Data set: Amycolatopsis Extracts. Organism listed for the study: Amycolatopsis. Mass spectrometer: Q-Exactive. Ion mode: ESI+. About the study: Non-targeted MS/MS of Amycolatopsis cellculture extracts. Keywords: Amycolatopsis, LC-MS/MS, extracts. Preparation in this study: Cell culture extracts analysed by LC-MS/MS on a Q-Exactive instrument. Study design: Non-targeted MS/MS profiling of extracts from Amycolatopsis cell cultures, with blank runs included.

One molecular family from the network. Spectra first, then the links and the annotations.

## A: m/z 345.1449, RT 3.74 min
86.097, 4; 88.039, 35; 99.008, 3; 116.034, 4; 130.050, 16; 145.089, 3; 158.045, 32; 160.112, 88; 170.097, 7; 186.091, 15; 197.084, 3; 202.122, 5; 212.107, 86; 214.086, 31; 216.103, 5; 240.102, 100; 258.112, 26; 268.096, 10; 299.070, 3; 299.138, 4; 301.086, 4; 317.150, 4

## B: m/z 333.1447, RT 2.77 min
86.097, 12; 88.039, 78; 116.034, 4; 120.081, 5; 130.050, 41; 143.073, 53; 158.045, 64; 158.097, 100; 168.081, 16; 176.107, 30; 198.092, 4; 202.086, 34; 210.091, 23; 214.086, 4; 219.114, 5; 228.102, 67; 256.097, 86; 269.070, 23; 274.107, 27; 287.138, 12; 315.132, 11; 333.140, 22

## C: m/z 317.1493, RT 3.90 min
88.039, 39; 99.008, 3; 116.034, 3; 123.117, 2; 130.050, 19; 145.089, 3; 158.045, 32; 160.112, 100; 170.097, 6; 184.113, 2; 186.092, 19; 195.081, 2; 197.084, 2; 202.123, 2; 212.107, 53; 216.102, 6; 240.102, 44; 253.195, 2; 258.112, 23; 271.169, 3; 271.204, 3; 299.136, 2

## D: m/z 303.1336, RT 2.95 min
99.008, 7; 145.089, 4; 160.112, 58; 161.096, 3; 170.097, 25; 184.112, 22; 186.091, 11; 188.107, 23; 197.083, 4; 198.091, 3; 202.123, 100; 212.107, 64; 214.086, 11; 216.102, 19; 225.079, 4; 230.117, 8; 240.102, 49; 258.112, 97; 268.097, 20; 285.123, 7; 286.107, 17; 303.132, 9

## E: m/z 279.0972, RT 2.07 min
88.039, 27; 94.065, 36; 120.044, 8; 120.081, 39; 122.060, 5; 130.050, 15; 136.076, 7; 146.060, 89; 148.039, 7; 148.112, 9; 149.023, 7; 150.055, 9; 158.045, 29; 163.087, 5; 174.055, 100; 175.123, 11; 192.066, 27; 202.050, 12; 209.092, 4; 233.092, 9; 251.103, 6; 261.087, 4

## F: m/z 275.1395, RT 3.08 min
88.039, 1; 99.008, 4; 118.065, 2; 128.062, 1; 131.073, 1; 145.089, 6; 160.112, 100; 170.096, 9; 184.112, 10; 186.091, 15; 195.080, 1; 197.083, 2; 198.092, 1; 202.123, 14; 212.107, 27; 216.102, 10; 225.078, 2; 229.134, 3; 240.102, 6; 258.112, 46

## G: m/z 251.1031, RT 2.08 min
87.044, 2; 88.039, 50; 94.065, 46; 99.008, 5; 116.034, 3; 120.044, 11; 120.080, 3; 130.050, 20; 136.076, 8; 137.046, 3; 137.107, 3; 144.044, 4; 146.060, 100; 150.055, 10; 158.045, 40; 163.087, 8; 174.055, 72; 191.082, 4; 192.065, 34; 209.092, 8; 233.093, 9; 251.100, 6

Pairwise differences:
C vs G: delta m/z 66.046, +C5H6
E vs G: delta m/z 27.994, +CO
B vs G: delta m/z 82.042, +C5H6O
A vs C: delta m/z 27.996, +CO
C vs F: delta m/z 42.010, +C2H2O
A vs D: delta m/z 42.011, +C2H2O

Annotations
G: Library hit: CC(=O)NC(CC(=O)c1ccccc1N)C(=O)O; C12H14N2O4; [M+H]+.
C: Best ion formula, uncertain: C17H21N2O4+.
E: Peaks explained: 174.055 C10H8NO2+, 158.045 C6H8NO4+, 146.060 C9H8NO+, 120.081 C8H10N+, 94.065 C6H8N+, 88.039 C3H6NO2+. Likely formula C13H14N2O5 ([M+H]+, ion C13H15N2O5+).
B: Likely formula C17H20N2O5 ([M+H]+, ion C17H21N2O5+).
A: Likely formula C18H20N2O5 ([M+H]+, ion C18H21N2O5+).
F: Likely formula C15H18N2O3 ([M+H]+, ion C15H19N2O3+).
D: Likely formula C16H18N2O4 ([M+H]+, ion C16H19N2O4+).
